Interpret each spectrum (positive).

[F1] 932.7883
++++, 50-100%: 932.7767. +++, 15-50%: 617.5151 [C39H69O5+]. ++, 4-15%: 601.5159 / 603.5361 [C39H71O4+] / 615.4971 [C39H67O5+] / 619.5257 / 633.5070 [C39H69O6+] / 897.7551 [C57H101O7+] / 915.7651 [C57H103O8+]. +, 0-4%: 613.5015.
Interpretation: Tentative composition C57H106NO8+. RT = 532 s

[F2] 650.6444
++++, 50-100%: 632.6324 [C42H82NO2+]. +++, 15-50%: 264.2682 [C18H34N+] / 650.6432 [precursor]. ++, 4-15%: 278.2838 [C19H36N+] / 282.2789 [C18H36NO+] / 614.6199. +, 0-4%: 252.2689 / 296.2946 / 602.6198 / 633.5244.
Interpretation: Level 3: Cer 18:1;O2/24:0 | C42H83NO3 | [M+H]+. Double-bond positions are not determined. RT = 533 s

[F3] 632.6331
++++, 50-100%: 264.2685 [C18H34N+] / 632.6334 [precursor]. ++, 4-15%: 252.2682 [C17H34N+] / 282.2782 / 614.6204. +, 0-4%: 292.3023 / 368.3873 / 602.6182.
Interpretation: The ion is C42H82NO2+. This ion alone may not settle the call. RT = 535 s

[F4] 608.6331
++++, 50-100%: 608.6331 [precursor]. +++, 15-50%: 268.2992 [C18H38N+] / 590.6263 [C40H80NO+]. ++, 4-15%: 286.3092 / 340.3594 [C22H46NO+]. +, 0-4%: 590.5700 / 591.3557.
Interpretation: C40H82NO2+; most likely C40H81NO2 as [M+H]+. No structure assigned. Likely class: Fatty Acyls. RT = 538 s.
Structure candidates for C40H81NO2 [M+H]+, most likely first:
  N-[(2S,3R)-3-hydroxyoctadecan-2-yl]docosanamide, CCCCCCCCCCCCCCCCCCCCCC(=O)NC(C)C(O)CCCCCCCCCCCCCCC, p=0.30
  CCCCCCCCCCCCCCCCCCCCCC(=O)NC(CO)CCCCCCCCCCCCCCCC (in silico), p=0.05
  none of these, p=0.65

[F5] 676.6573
++++, 50-100%: 658.6480 [C44H84NO2+]. +++, 15-50%: 264.2687 [C18H34N+] / 676.6490. ++, 4-15%: 282.2805 [C18H36NO+] / 292.3002 [C20H38N+] / 640.6374 [C44H82NO+]. +, 0-4%: 280.2966 / 290.2831 / 590.6644 / 628.6221.
Interpretation: Level 3: Cer 44:2;O2 | C44H85NO3 | [M+H]+. RT = 538 s

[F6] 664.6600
++++, 50-100%: 646.6479 [C43H84NO2+]. +++, 15-50%: 278.2840 [C19H36N+] / 664.6561 [precursor]. ++, 4-15%: 266.2841 [C18H36N+] / 296.2940 [C19H38NO+] / 628.6337. +, 0-4%: 264.2680 / 368.3904 / 616.6387.
Interpretation: The ion is C43H86NO3+. Likely class: Sphingolipids. RT = 544 s

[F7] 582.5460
++++, 50-100%: 309.2787 [C20H37O2+]. +++, 15-50%: 281.2538 / 337.3111 [C22H41O2+] / 582.5503 [precursor]. ++, 4-15%: 83.0886 / 539.4818. +, 0-4%: 133.1047 / 539.4604.
Interpretation: C36H72NO4+; most likely C36H68O4 as [M+NH4]+. No structure assigned. RT = 545 s

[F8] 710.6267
++++, 50-100%: 710.6276 [precursor]. +++, 15-50%: 411.3468 [C25H47O4+] / 437.3632 [C27H49O4+] / 577.5196 [C37H69O4+]. ++, 4-15%: 439.3776 [C27H51O4+] / 465.3960 [C29H53O4+] / 549.4901 [C35H65O4+]. +, 0-4%: 409.3338 [C25H45O4+] / 493.4224 / 523.4722 [C33H63O4+].
Interpretation: [M+NH4]+ of TG 40:1, C43H80O6 (rule-based lipid annotation). Only the total of carbons and double bonds is known. RT = 556 s

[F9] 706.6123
++++, 50-100%: 367.3363 [C27H43+] / 369.3516 [C27H45+]. +++, 15-50%: 671.5739 / 706.6092 [precursor]. ++, 4-15%: 303.2302. +, 0-4%: 233.2253 / 243.2100 / 247.2411 / 287.2744 / 688.6082.
Interpretation: [M+NH4]+ of CE 20:4;O, C47H76O3. RT = 559 s

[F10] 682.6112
++++, 50-100%: 369.3511 [C27H45+]. +++, 15-50%: 367.3343. ++, 4-15%: 647.5778 [C45H75O2+] / 682.6138 [precursor]. +, 0-4%: 147.1157 / 161.1329 / 233.2283 / 243.2126 / 279.2312 / 665.4653.
Interpretation: [M+NH4]+ of CE 18:2;O, C45H76O3. RT = 561 s

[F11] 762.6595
++++, 50-100%: 762.6586 [precursor]. +++, 15-50%: 463.3764 / 465.3937 [C29H53O4+] / 601.5164. ++, 4-15%: 489.3938 [C31H53O4+] / 491.4084 [C31H55O4+] / 519.4398 [C33H59O4+] / 545.4569 [C35H61O4+] / 573.4890 [C37H65O4+] / 575.5037 [C37H67O4+].
Interpretation: [M+NH4]+ of TG 44:3, C47H84O6 (rule-based lipid annotation). RT = 562 s

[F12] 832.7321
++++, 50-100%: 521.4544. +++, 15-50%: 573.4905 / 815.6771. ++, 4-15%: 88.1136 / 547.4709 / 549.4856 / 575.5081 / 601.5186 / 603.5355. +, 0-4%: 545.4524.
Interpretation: No annotation. RT = 564 s

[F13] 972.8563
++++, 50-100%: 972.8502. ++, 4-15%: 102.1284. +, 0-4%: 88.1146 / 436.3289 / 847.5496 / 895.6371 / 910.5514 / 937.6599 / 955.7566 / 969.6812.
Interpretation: Not annotated. RT = 565 s

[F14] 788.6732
++++, 50-100%: 788.6731 [precursor]. +++, 15-50%: 491.4082 [C31H55O4+] / 493.4233. ++, 4-15%: 489.3955 [C31H53O4+] / 517.4225 / 545.4558 [C35H61O4+] / 573.4838 / 599.5021 [C39H67O4+] / 601.5164 / 771.6495 [C49H87O6+].
Interpretation: Lipid: TG 46:4 (C49H86O6, [M+NH4]+). Only the total of carbons and double bonds is known. RT = 567 s

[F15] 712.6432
++++, 50-100%: 439.3786 [C27H51O4+] / 712.6453 [precursor]. +++, 15-50%: 467.4094 [C29H55O4+] / 495.4412 [C31H59O4+] / 523.4716 [C33H63O4+] / 551.5024 [C35H67O4+]. ++, 4-15%: 411.3477 [C25H47O4+] / 635.5349. +, 0-4%: 239.2370 / 579.4579.
Interpretation: Lipid: TG 40:0 (C43H82O6, [M+NH4]+). Only the total of carbons and double bonds is known. RT = 571 s

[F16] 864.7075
++++, 50-100%: 565.4819 [C35H65O5+] / 577.5180 [C37H69O4+] / 591.4974 [C37H67O5+]. +++, 15-50%: 551.5023 [C35H67O4+] / 847.7343. +, 0-4%: 543.4374 / 549.4852 / 563.4672 / 593.5129 / 619.5296.
Interpretation: Tentative composition C55H94NO6+. RT = 573 s

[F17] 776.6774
++++, 50-100%: 776.6683. +++, 15-50%: 575.5044 [C37H67O4+]. ++, 4-15%: 477.3943 [C30H53O4+] / 479.4073 / 503.4108 [C32H55O4+] / 505.4249 [C32H57O4+] / 519.4443 [C33H59O4+] / 547.4640 / 589.5090 [C37H67NO4+•] / 716.4578.
Interpretation: triacylglycerol; TG 45:3; C48H86O6; [M+NH4]+. RT = 574 s

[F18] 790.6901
++++, 50-100%: 493.4241 [C31H57O4+] / 790.6888 [precursor]. +++, 15-50%: 491.4092 [C31H55O4+] / 519.4406 [C33H59O4+] / 545.4570 [C35H61O4+] / 547.4711 [C35H63O4+] / 573.4866 [C37H65O4+] / 601.5173 [C39H69O4+]. ++, 4-15%: 575.5013 / 773.6601.
Interpretation: Lipid: TG 46:3 (C49H88O6, [M+NH4]+). RT = 579 s

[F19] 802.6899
++++, 50-100%: 802.6870 [precursor]. +++, 15-50%: 601.5146 / 784.7582. ++, 4-15%: 264.2688 [C18H34N+] / 502.4980 [C34H64NO+] / 503.4045 / 505.4243 [C32H57O4+] / 507.4468 / 547.4713 [C35H63O4+] / 573.4802.
Interpretation: Formula only (level 4): ion C50H92NO6+; adduct uncertain. RT = 579 s

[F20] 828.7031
++++, 50-100%: 828.7030 [precursor]. +++, 15-50%: 811.6748. ++, 4-15%: 533.4548 [C34H61O4+] / 543.4324 / 547.4726 [C35H63O4+] / 557.4548 [C36H61O4+] / 571.4708 [C37H63O4+] / 573.4834 / 599.5038 [C39H67O4+] / 796.6592 [C51H88O6+•].
Interpretation: Lipid: TG 49:5 (C52H90O6, [M+NH4]+). Sum composition; the individual chains are not resolved. RT = 582 s

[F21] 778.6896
++++, 50-100%: 778.6886 [precursor]. ++, 4-15%: 479.4077 / 481.4255 [C30H57O4+] / 493.4268 [C31H57O4+] / 505.4245 [C32H57O4+] / 507.4393 [C32H59O4+] / 519.4380 / 561.4871 [C36H65O4+] / 577.5210 [C37H69O4+] / 743.6204.
Interpretation: Level 3: TG 45:2 | C48H88O6 | [M+NH4]+. RT = 586 s

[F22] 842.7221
++++, 50-100%: 842.7188 [precursor]. +++, 15-50%: 545.4561 [C35H61O4+] / 547.4717 [C35H63O4+] / 571.4715 [C37H63O4+] / 599.5012 / 825.6957 [C53H93O6+]. ++, 4-15%: 543.4393 [C35H59O4+] / 573.4853 / 597.4861 [C39H65O4+]. +, 0-4%: 807.6832.
Interpretation: [M+NH4]+ of TG 50:5, C53H92O6 (rule-based lipid annotation). RT = 587 s

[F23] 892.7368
++++, 50-100%: 892.7378 [precursor]. +++, 15-50%: 619.5303 [C39H71O5+]. ++, 4-15%: 571.4709 [C37H63O4+] / 573.4872 [C37H65O4+] / 577.5191 [C37H69O4+] / 593.5135 [C37H69O5+] / 595.4725 [C39H63O4+] / 597.4877 [C39H65O4+] / 621.4894 [C41H65O4+] / 875.7131 [C57H95O6+].
Interpretation: [M+NH4]+ of TG 54:8, C57H94O6 (rule-based lipid annotation). Sum composition; the individual chains are not resolved. RT = 588 s

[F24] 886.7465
++++, 50-100%: 575.5022 [C37H67O4+] / 577.5184 [C37H69O4+] / 886.7487 [precursor]. +++, 15-50%: 869.7198. ++, 4-15%: 613.4829 [C39H65O5+]. +, 0-4%: 313.2734 / 573.4882 / 603.5305 / 627.5336 / 851.7074.
Interpretation: Tentative composition C55H100NO7+. RT = 590 s

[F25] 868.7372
++++, 50-100%: 868.7357 [precursor]. +++, 15-50%: 571.4712 [C37H63O4+] / 573.4861 [C37H65O4+] / 597.4864 [C39H65O4+] / 851.7103 [C55H95O6+]. ++, 4-15%: 569.4549 [C37H61O4+] / 575.4999 / 599.5011. +, 0-4%: 547.4722 [C35H63O4+] / 595.4714 [C39H63O4+].
Interpretation: triacylglycerol; TG 52:6; C55H94O6; [M+NH4]+. Only the total of carbons and double bonds is known. RT = 592 s

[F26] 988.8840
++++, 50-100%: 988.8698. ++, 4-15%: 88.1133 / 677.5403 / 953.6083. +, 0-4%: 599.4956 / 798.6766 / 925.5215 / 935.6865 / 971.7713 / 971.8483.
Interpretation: No confident match or formula. RT = 594 s

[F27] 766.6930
++++, 50-100%: 766.6885 [precursor]. +++, 15-50%: 467.4078 / 493.4240 [C31H57O4+] / 521.4551 [C33H61O4+] / 549.4857 / 577.5155. ++, 4-15%: 465.3913 / 495.4394 [C31H59O4+] / 523.4713 [C33H63O4+] / 551.5016 [C35H67O4+].
Interpretation: [M+NH4]+ of TG 44:1, C47H88O6 (rule-based lipid annotation). Only the total of carbons and double bonds is known. RT = 594 s

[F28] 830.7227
++++, 50-100%: 830.7193 [precursor]. +++, 15-50%: 535.4704 [C34H63O4+]. ++, 4-15%: 533.4520 / 545.4569 [C35H61O4+] / 559.4696 / 571.4717 [C37H63O4+] / 573.4861 [C37H65O4+] / 575.4991 / 601.5192 [C39H69O4+] / 813.6935.
Interpretation: Lipid: TG 49:4 (C52H92O6, [M+NH4]+). RT = 595 s

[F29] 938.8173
++++, 50-100%: 627.5314. +++, 15-50%: 88.1131 [C5H14N+] / 603.5356 [C39H71O4+] / 625.5167 / 843.7007 / 921.7474. ++, 4-15%: 432.3534 / 577.5201 [C37H69O4+] / 623.4983 / 629.5491 [C41H73O4+].
Interpretation: The ion is best explained as C60H108NO6+. RT = 596 s

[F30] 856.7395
++++, 50-100%: 856.7363 [precursor]. +++, 15-50%: 559.4706 [C36H63O4+] / 561.4851. ++, 4-15%: 571.4692 / 575.5020 [C37H67O4+] / 585.4852 / 597.4850 / 599.4993 / 839.7078. +, 0-4%: 557.4543.
Interpretation: Lipid: TG 51:5 (C54H94O6, [M+NH4]+). Sum composition; the individual chains are not resolved. RT = 597 s

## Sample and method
Organism: Homo sapiens
Material: plasma
Clinical group: control
Project: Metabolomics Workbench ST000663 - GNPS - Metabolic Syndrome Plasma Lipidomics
